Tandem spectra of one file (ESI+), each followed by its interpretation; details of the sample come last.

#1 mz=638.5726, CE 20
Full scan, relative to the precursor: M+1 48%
339.289 999 C21H39O3+
603.536 346 C39H71O4+ (H2O + NH3 lost)
340.294 197
604.536 132
135.118 55
605.548 40
265.255 40 C18H33O+
121.103 37
109.100 29
247.241 24
341.305 21
Annotation?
[M+NH4]+ of DG 18:1_18:1, C39H72O5 (rule-based lipid annotation). Retention time: 339 s.

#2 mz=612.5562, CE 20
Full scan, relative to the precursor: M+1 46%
577.517 999 C37H69O4+ (H2O + NH3 lost)
313.276 455
339.290 372 C21H39O3+
578.522 351
340.296 122
314.272 67 C18H36NO3+
579.526 67
121.103 52
135.083 48
109.100 39
111.116 33
315.281 27
265.252 22
239.236 21
221.224 21
580.524 21
What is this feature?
Ion formula C37H74NO5+; adduct and structure open. Likely class: Glycerolipids. Retention time: 339 s.

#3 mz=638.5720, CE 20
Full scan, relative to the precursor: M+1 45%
339.289 999 C21H39O3+
603.535 357 C39H71O4+ (H2O + NH3 lost)
340.295 271
604.535 181 C38H70NO4+ (CH6O lost)
135.118 48
265.256 45
121.102 44 C9H13+
605.541 42
109.104 42
341.298 32
Best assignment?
Head-group and chain ions give diacylglycerol: DG 18:1_18:1, C39H72O5, [M+NH4]+. Retention time: 339 s.

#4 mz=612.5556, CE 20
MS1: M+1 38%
577.519 999 C37H69O4+ (H2O + NH3 lost)
313.276 270 C19H37O3+
339.294 210
578.512 175 C36H68NO4+ (CH6O lost)
578.538 163
314.277 84
579.519 64
340.287 63 C20H38NO3+
121.095 61
339.281 61
109.104 44
265.258 33
239.230 32
123.117 30
340.299 29
314.288 29
What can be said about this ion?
Ion C37H74NO5+, likely [M+NH4]+ of C37H70O5; structure open. Likely class: Glycerolipids. Retention time: 340 s.

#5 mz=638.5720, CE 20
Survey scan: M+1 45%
339.290 999 C21H39O3+
603.535 342 C39H71O4+ (H2O + NH3 lost)
340.293 240
604.542 169
265.255 48 C18H33O+
121.102 47 C9H13+
109.102 45 C8H13+
149.132 41 C11H17+
605.548 35
135.118 33
341.296 27
247.246 23
Which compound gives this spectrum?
Lipid: DG 18:1_18:1 (C39H72O5, [M+NH4]+). Retention time: 340 s.

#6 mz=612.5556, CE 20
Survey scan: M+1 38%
577.519 999 C37H69O4+ (H2O + NH3 lost)
578.525 406
313.275 287 C19H37O3+
339.293 183
109.103 75
579.519 57
314.275 42
265.252 40 C18H33O+
123.114 31
314.293 29
340.286 29
340.301 26
111.117 26
135.118 24
239.238 22
579.550 20
Best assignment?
[M+NH4]+ of DG 16:0_18:1, C37H70O5 (rule-based lipid annotation). Retention time: 340 s.

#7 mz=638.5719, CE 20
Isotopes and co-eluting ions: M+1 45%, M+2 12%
339.290 999 C21H39O3+
603.535 384 C39H71O4+ (H2O + NH3 lost)
340.294 242
604.536 164
121.102 54 C9H13+
135.118 44 C10H15+
265.257 42
109.102 39
605.544 38
341.298 27
Which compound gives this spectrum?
Head-group and chain ions give diacylglycerol: DG 18:1_18:1, C39H72O5, [M+NH4]+. Retention time: 341 s.

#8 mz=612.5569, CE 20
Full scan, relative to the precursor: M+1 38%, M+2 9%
577.515 999 C37H69O4+ (H2O + NH3 lost)
339.286 378
578.525 288
313.274 267 C19H37O3+
578.502 202
579.530 120
121.103 64
135.121 59
340.293 55
265.246 53
123.117 50 C9H15+
314.277 31
109.112 30
247.261 24
239.236 23
109.099 22
What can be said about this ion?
[M+NH4]+ of DG 16:0_18:1, C37H70O5 (rule-based lipid annotation). Retention time: 342 s.

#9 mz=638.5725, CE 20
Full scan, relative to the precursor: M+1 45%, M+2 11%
339.289 999 C21H39O3+
603.536 401 C39H71O4+ (H2O + NH3 lost)
340.294 242
604.537 162
605.553 47
121.101 46 C9H13+
341.296 35
135.120 34
265.254 34
109.101 30
111.116 28
247.241 25
149.131 24
107.085 22
123.120 21
What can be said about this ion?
diacylglycerol; DG 18:1_18:1; C39H72O5; [M+NH4]+. Retention time: 342 s.

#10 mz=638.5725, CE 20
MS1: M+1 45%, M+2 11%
339.289 999 C21H39O3+
603.533 435 C39H71O4+ (H2O + NH3 lost)
604.537 235
340.293 232
121.102 57 C9H13+
265.255 56 C18H33O+
135.119 41
605.560 37
109.103 35
341.306 33
605.534 24
123.119 22
111.119 20
Which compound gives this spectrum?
Head-group and chain ions give diacylglycerol: DG 18:1_18:1, C39H72O5, [M+NH4]+. Retention time: 343 s.

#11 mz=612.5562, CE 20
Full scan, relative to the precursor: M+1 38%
577.518 999 C37H69O4+ (H2O + NH3 lost)
578.522 617
313.271 169 C19H37O3+
578.548 163
340.293 114
313.285 110
579.530 101
121.099 85
579.506 77
339.290 62 C21H39O3+
314.284 58 C22H36N+
339.305 54
265.263 53
135.123 43
239.237 30
578.448 27
121.105 24
135.116 23
Best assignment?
Ion C37H74NO5+, likely [M+NH4]+ of C37H70O5; structure open. Likely class: Glycerolipids. Retention time: 343 s.

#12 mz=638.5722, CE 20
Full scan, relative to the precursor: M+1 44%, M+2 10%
339.289 999 C21H39O3+
603.532 549 C39H71O4+ (H2O + NH3 lost)
604.539 225
340.293 207
121.103 61 C9H13+
341.301 53
135.120 51
605.538 50
109.103 43
265.249 30
247.242 27
337.272 25
What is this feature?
diacylglycerol; DG 18:1_18:1; C39H72O5; [M+NH4]+. Retention time: 343 s.

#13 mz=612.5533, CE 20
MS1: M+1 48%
577.524 999
313.272 260 C19H37O3+
578.512 185 C36H68NO4+ (CH6O lost)
578.540 109
313.252 88 C22H33O+
577.577 77
339.276 69
121.101 57 C9H13+
265.247 49
577.405 43
340.292 41
577.439 39
149.140 38
286.155 38
154.138 36
109.098 35
339.292 33
123.119 26
Which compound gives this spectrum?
Head-group and chain ions give diacylglycerol: DG 16:0_18:1, C37H70O5, [M+NH4]+. Retention time: 344 s.

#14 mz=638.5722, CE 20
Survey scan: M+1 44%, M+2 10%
339.289 999 C21H39O3+
603.534 692 C39H71O4+ (H2O + NH3 lost)
604.538 334
340.295 260
605.542 122
341.302 108 C21H41O3+
109.103 81 C8H13+
135.118 78 C10H15+
121.102 69 C9H13+
337.275 59 C21H37O3+
247.245 52
265.257 38
149.134 26
125.096 23
111.117 23
123.121 21
Identity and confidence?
[M+NH4]+ of DG 18:1_18:1, C39H72O5 (rule-based lipid annotation). Retention time: 344 s.

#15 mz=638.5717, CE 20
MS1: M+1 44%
603.536 999 C39H71O4+ (H2O + NH3 lost)
339.289 996 C21H39O3+
604.542 418
340.293 247
341.301 155
605.536 115
121.101 91 C9H13+
265.254 86 C18H33O+
337.275 82 C21H37O3+
135.117 67 C10H15+
109.101 59 C8H13+
247.243 45 C18H31+
605.566 45
111.124 36
135.110 30
342.296 29
123.118 28
149.135 27
What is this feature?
DG 18:1_18:1, C39H72O5, [M+NH4]+; diacylglycerol by its class-specific fragments. Retention time: 345 s.

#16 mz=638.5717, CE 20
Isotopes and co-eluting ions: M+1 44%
603.535 999 C39H71O4+ (H2O + NH3 lost)
339.289 724 C21H39O3+
604.538 408
340.295 178
341.303 139 C21H41O3+
337.274 76 C21H37O3+
109.102 73 C8H13+
605.539 68
135.113 64
121.103 60
265.254 51 C18H33O+
149.131 40 C11H17+
342.309 35
605.567 32
135.121 30
247.241 27
123.120 23
Identity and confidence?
DG 18:1_18:1, C39H72O5, [M+NH4]+; diacylglycerol by its class-specific fragments. Retention time: 345 s.

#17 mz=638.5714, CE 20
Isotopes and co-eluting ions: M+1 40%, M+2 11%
603.536 999 C39H71O4+ (H2O + NH3 lost)
339.289 678 C21H39O3+
604.539 501
340.293 159
341.305 152 C21H41O3+
265.251 88 C18H33O+
605.544 78
135.119 78
109.102 55 C8H13+
111.115 54
337.271 47 C21H37O3+
247.247 39
342.310 33
121.106 32
121.099 31
149.134 29
151.149 27
604.587 25
What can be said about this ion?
diacylglycerol; DG 18:1_18:1; C39H72O5; [M+NH4]+. Retention time: 346 s.

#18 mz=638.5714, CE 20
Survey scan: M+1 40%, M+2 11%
603.533 999 C39H71O4+ (H2O + NH3 lost)
339.288 599 C21H39O3+
604.538 474
341.304 178 C21H41O3+
340.293 140
605.542 116
121.103 76
135.111 76
265.254 67 C18H33O+
337.273 65 C21H37O3+
109.103 59
339.065 46
265.244 38
107.087 33
340.270 32
111.118 30
151.155 30
149.131 26
Which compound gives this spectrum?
Fragments are those of a diacylglycerol. Mass fits DG 18:1_18:1, C39H72O5, as [M+NH4]+. Retention time: 346 s.

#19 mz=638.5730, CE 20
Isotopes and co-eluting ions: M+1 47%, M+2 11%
603.534 999 C39H71O4+ (H2O + NH3 lost)
339.288 501 C21H39O3+
604.540 447
340.291 116
341.305 94 C21H41O3+
605.552 86
135.113 74
337.279 71
109.095 60
265.251 54 C18H33O+
121.101 43 C9H13+
123.119 40
109.104 35
342.305 33
606.557 32
247.246 31
151.148 24
121.111 23
What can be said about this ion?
DG 18:1_18:1, C39H72O5, [M+NH4]+; diacylglycerol by its class-specific fragments. Retention time: 347 s.

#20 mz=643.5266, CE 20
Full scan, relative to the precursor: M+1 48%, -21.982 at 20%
643.526 999 C39H72NaO5+ precursor
311.292 51 C20H39O2+
607.535 18 C38H71O5+ (CHNa lost)
282.285 12
339.290 12 C21H39O3+
337.293 12
359.271 10
301.890 9
606.553 9
What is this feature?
Tentative composition C39H72NaO5+. Retention time: 347 s.

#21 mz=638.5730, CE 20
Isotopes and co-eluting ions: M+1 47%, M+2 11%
603.535 999 C39H71O4+ (H2O + NH3 lost)
339.287 599 C21H39O3+
604.539 421
340.295 118
109.102 85 C8H13+
265.250 85
337.275 71 C21H37O3+
121.101 67 C9H13+
338.249 67
341.309 62
341.295 61
135.115 45
149.135 36
605.540 29
135.124 25
605.570 24
338.275 22
605.517 22
Identity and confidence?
Fragments are those of a diacylglycerol. Mass fits DG 18:1_18:1, C39H72O5, as [M+NH4]+. Chain lengths come from the fragments; sn-positions and double-bond positions are open. Retention time: 347 s.

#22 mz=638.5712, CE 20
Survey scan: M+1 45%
603.536 999 C39H71O4+ (H2O + NH3 lost)
339.292 427
604.546 305
341.318 96 C25H41+
340.289 89
605.542 74
265.255 65
121.106 52
604.506 49
341.298 40
337.274 40 C21H37O3+
135.117 38
338.270 34
622.601 33
123.112 32
605.523 32
111.119 28
151.150 26
What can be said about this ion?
Ion formula C39H76NO5+; adduct and structure open. Likely class: Glycerolipids. Retention time: 348 s.

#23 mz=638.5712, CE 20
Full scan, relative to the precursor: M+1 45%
603.536 999 C39H71O4+ (H2O + NH3 lost)
339.293 374
604.537 371
260.140 60
121.108 56
341.313 54
177.158 49
337.278 47
605.529 45
339.267 43 C24H35O+
109.101 42 C8H13+
135.118 38
149.130 37
337.092 34
337.260 33
340.298 29
340.282 29
341.295 26
What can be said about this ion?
Ion formula C39H76NO5+; adduct and structure open. Likely class: Glycerolipids. Retention time: 349 s.

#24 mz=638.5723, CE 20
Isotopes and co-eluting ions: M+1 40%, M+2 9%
603.532 999 C39H71O4+ (H2O + NH3 lost)
339.291 475 C21H39O3+
604.541 436
340.814 134
341.303 120 C21H41O3+
604.513 117
121.101 78 C9H13+
153.171 76
339.082 72
337.269 53
340.304 50
340.287 49 C20H38NO3+
605.557 45
109.104 43
382.376 43
135.119 42
265.251 40
239.191 39
What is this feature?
Level 3: DG 18:1_18:1 | C39H72O5 | [M+NH4]+. Retention time: 349 s.

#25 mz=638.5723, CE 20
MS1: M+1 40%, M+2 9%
603.535 999 C39H71O4+ (H2O + NH3 lost)
604.542 455
339.289 415 C21H39O3+
341.304 180 C21H41O3+
623.618 144
604.515 118
245.230 105
121.102 79 C9H13+
265.252 73 C18H33O+
605.560 71
605.527 67
135.117 65 C10H15+
337.271 55 C21H37O3+
622.587 55
282.276 52
340.297 46
109.103 46 C8H13+
609.417 45
What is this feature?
Lipid: DG 36:2 (C39H72O5, [M+NH4]+). Retention time: 349 s.

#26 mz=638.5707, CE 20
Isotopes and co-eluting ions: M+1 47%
603.539 999 C39H71O4+ (H2O + NH3 lost)
604.522 899
339.287 287 C21H39O3+
341.300 220
603.511 220
339.271 179 C24H35O+
605.543 140
135.109 116
337.286 106
121.103 103
337.271 93 C21H37O3+
149.136 77
604.577 75
123.114 66
340.298 65 C24H38N+
109.077 61
107.081 56
282.276 56
Annotation?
[M+NH4]+ of DG 18:1_18:1, C39H72O5 (rule-based lipid annotation). Retention time: 350 s.

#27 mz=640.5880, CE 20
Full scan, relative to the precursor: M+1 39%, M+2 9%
341.304 999 C21H41O3+
339.292 779
606.561 392
605.541 304
342.315 286 C24H40N+
340.302 273 C24H38N+
605.570 171
340.284 117 C20H38NO3+
605.514 80
285.274 70
604.553 62
123.120 51
111.119 40
109.100 37
364.155 37
397.882 34
247.242 33
125.134 25
What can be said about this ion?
Ion formula C39H78NO5+; adduct and structure open. Likely class: Glycerolipids. Retention time: 367 s.

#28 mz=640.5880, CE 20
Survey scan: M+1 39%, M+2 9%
339.289 999 C21H39O3+
605.541 694
341.302 442
605.567 391
342.318 289 C24H40N+
606.559 198
607.549 120
340.285 114 C20H38NO3+
313.273 108 C19H37O3+
111.117 105 C8H15+
342.302 86 C20H40NO3+
121.084 83
441.739 63
121.102 60 C9H13+
151.145 56
107.089 45
123.118 44 C9H15+
135.123 38
Which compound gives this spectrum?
Ion formula C39H78NO5+; adduct and structure open. Likely class: Glycerolipids. Retention time: 368 s.

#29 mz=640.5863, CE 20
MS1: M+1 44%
605.546 999 C39H73O4+ (H2O + NH3 lost)
341.305 709 C21H41O3+
339.292 520
606.542 429 C38H72NO4+ (CH6O lost)
342.312 244
339.279 149
111.119 113
109.096 100
247.239 90
340.302 88 C24H38N+
313.282 78
168.142 60
340.288 56
121.105 42
266.262 42
466.353 42
109.103 40
605.500 38
What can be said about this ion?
Ion formula C39H78NO5+; adduct and structure open. Likely class: Glycerolipids. Retention time: 368 s.

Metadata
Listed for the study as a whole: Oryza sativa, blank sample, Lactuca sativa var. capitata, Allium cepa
MS platform: Waters Xevo G2 Q-Tof
Run details: tissue: caryopsis; organism: Oryza sativa; cultivar: Gohyakumangoku
Study: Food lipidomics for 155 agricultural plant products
